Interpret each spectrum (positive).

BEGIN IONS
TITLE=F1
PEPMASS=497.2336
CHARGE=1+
84.044 3
86.096 7 C5H12N+
97.028 3
120.081 3
126.055 8 C6H8NO2+
132.102 5 C6H14NO2+
138.055 28 C7H8NO2+
143.058 8
144.065 4 C6H10NO3+
157.133 2
164.107 7 C10H14NO+
166.086 2
168.065 8 C8H10NO3+
168.102 5 C9H14NO2+
186.076 5 C8H12NO4+
204.087 10 C8H14NO5+
210.112 22 C11H16NO3+
212.128 14 C11H18NO3+
222.043 4
230.139 8 C11H20NO4+
248.149 2
258.133 100 C12H20NO5+
259.137 6
276.143 25 C12H22NO6+
END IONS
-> Ion C20H37N2O12+, likely [M+H]+ of C20H36N2O12; structure open. Likely class: Organooxygen compounds. Elutes at 0.5 min.

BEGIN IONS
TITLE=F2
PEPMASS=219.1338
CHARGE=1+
56.050 9 C3H6N+
60.045 86 C2H6NO+
72.045 5 C3H6NO+
72.081 31 C4H10N+
73.084 7
74.060 100 C3H8NO+
84.081 5 C5H10N+
85.028 6 C4H5O2+
86.096 76 C5H12N+
87.055 7 C3H7N2O+
88.076 11 C4H10NO+
90.055 48 C3H8NO2+
104.071 8 C4H10NO2+
116.034 7 C4H6NO3+
118.086 21 C5H12NO2+
124.076 7 C7H10NO+ loss of C2H9NO3
126.091 34 C7H12NO+ loss of C2H7NO3
128.107 9 C7H14NO+ loss of C2H5NO3
131.070 11 C6H11O3+ loss of C3H8N2O
132.102 69 C6H14NO2+ loss of C3H5NO2
133.032 15
172.133 7
173.128 62 C8H17N2O2+ loss of CH2O2
174.095 31
184.097 12 C9H14NO3+ loss of H2O + NH3
201.122 10 C9H17N2O3+ loss of H2O
202.107 16 C9H16NO4+ loss of NH3
219.134 18 C9H19N2O4+ (precursor)
END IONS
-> Ion C9H19N2O4+, likely [M+H]+ of C9H18N2O4; structure open. Likely class: Carboxylic acids and derivatives. Elutes at 0.4 min.

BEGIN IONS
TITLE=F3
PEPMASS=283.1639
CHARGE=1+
70.065 9 C4H8N+
86.096 29 C5H12N+
87.044 11 C4H7O2+
88.076 20 C4H10NO+
88.112 7 C5H14N+
89.060 18
111.092 10 C6H11N2+
112.076 9 C6H10NO+
121.065 76 C8H9O+
132.102 28 C6H14NO2+
133.086 8
136.076 7 C8H10NO+
137.107 44 C8H13N2+
138.115 100
139.123 24 C8H15N2+
140.107 9 C8H14NO+
146.081 11 C6H12NO3+
151.061 8
152.057 10
174.991 9
179.118 7 C10H15N2O+
180.102 7 C10H14NO2+
203.154 8 C13H19N2+ loss of CH4O4
220.181 7
222.112 18 C12H16NO3+ loss of C2H7NO
265.153 7
266.138 76 C14H20NO4+ loss of NH3
283.164 98 C14H23N2O4+ (precursor)
END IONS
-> The ion is best explained as C14H23N2O4+. Elutes at 0.4 min.

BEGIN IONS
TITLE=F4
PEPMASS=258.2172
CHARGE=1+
70.065 3 C4H8N+
72.081 3 C4H10N+
98.096 2 C6H12N+
100.076 76 C5H10NO+
101.079 2
104.107 3
142.123 100 C8H16NO+
143.126 4
171.149 53 C9H19N2O+ loss of C4H9NO
172.153 3
174.991 4
193.002 3
204.933 3
217.056 4
258.217 35 C13H28N3O2+ (precursor)
END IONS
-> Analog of N1-Acetylspermidine (CC(=O)NCCCNCCCCN); mass difference +70.0419, +C4H6O. 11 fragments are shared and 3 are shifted. Likely C13H27N3O2, observed as [M+H]+. The formula is firmer than the structure. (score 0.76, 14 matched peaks). Elutes at 0.3 min.

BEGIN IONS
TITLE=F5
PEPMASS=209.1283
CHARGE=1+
86.097 10 C5H12N+
87.044 100 C4H7O2+
94.065 3
103.039 4
121.065 25 C8H9O+ loss of C3H8N2O
122.068 4
123.092 78 C7H11N2+ loss of C4H6O2
124.095 3
137.107 11 C8H13N2+ loss of C3H4O2
150.055 24 C8H8NO2+ loss of C3H9N
153.102 3
165.139 3
209.129 93 C11H17N2O2+ (precursor)
END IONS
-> The ion is C11H17N2O2+. Elutes at 0.4 min.
Chance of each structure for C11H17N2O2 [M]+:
  CC(=O)OCC[n+]1ccc(N(C)C)cc1 (in silico) (13%)
  CN(C)c1cc[n+](CCCC(=O)O)cc1 (in silico) (3%)
  other (84%)

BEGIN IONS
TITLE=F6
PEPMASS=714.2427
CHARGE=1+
52.956 2
68.997 2
76.907 2
104.968 2
138.055 6 C7H8NO2+
203.053 16 C6H12NaO6+
208.057 9
226.070 14 C8H13NNaO5+
249.050 3
305.081 3
372.331 3
386.058 3
388.122 89 C14H23NNaO10+
406.133 13
472.956 3
478.148 4
488.952 3
508.159 3
534.177 5 C20H33NNaO14+
550.175 5 C20H33NNaO15+
568.100 4
568.185 54 C20H35NNaO16+
714.243 100 C26H45NNaO20+ (precursor)
END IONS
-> Ion C26H45NNaO20+, likely [M+Na]+ of C26H45NO20; structure open. Likely class: Organooxygen compounds. Elutes at 0.3 min.
Chance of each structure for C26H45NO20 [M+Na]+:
  beta-Galp-(1->4)-[alpha-Fucp-(1->3)]-GlcpNAc-(1->3)-Galp, CC(=O)NC1C(OC2C(O)C(O)OC(CO)C2O)OC(CO)C(OC2OC(CO)C(O)C(O)C2O)C1OC1OC(C)C(O)C(O)C1O (6%)
  alpha-Fucp-(1->2)-Galp-(1->3)-GlcpNAc-(1->3)-Galp, CC(=O)NC1C(OC2C(O)C(O)OC(CO)C2O)OC(CO)C(O)C1OC1OC(CO)C(O)C(O)C1OC1OC(C)C(O)C(O)C1O (4%)
  other (90%)

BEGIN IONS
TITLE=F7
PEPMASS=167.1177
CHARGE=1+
56.965 5
58.066 3
70.065 2
84.960 79
95.060 2
96.068 8
97.076 39 C5H9N2+ loss of C4H6O
98.060 3
102.970 11
108.081 3
120.081 41 C8H10N+ loss of CH5NO
120.981 2
121.084 12
123.092 36 C7H11N2+ loss of C2H4O
124.076 12 C7H10NO+ loss of C2H5N
124.099 5
125.986 3
126.055 3
126.091 26 C7H12NO+ loss of C2H3N
139.086 100 C7H11N2O+ loss of C2H4
140.090 5
143.997 3
149.107 22 C9H13N2+ loss of H2O
150.091 13 C9H12NO+ loss of NH3
150.110 4
167.118 35 C9H15N2O+ (precursor)
END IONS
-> Ion C9H15N2O+, likely [M+H]+ of C9H14N2O; structure open. Elutes at 0.6 min.

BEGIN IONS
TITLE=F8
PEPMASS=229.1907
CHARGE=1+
69.070 4 C5H9+
70.065 55 C4H8N+
72.081 6 C4H10N+
84.081 28 C5H10N+
86.060 9 C4H8NO+
86.096 74 C5H12N+
100.076 11 C5H10NO+
108.081 6 C7H10N+
116.070 60 C5H10NO2+
122.084 4
123.092 7 C7H11N2+
126.091 7 C7H12NO+
135.092 5
138.128 7 C9H16N+ loss of C3H9NO2
139.086 9
140.107 11 C8H14NO+ loss of C4H11NO
142.086 4 C7H12NO2+ loss of C5H13N
142.123 26 C8H16NO+ loss of C4H9NO
147.092 4
151.087 43
156.138 15 C9H18NO+ loss of C3H7NO
165.102 7
189.007 4
193.097 20
211.108 9
211.144 9
211.180 18 C12H23N2O+ loss of H2O
229.191 100 C12H25N2O2+ (precursor)
END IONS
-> Ion C12H25N2O2+, likely [M+H]+ of C12H24N2O2; structure open. Elutes at 0.4 min.
Chance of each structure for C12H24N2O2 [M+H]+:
  N-[5-(propanoylamino)pentyl]butanamide, CCCC(=O)NCCCCCNC(=O)CC (23%)
  other (77%)

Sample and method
Organism or sample type: Homo sapiens
Mass spectrometer: Q Exactive
Study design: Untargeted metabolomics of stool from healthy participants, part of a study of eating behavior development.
Extract: ethanol-water (9:1)
Clinical group: healthy
Method: C18 RP-UHPLC, Q Exactive, positive mode
Material: stool
Title: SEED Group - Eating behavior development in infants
Keywords: Metabolomics
MassIVE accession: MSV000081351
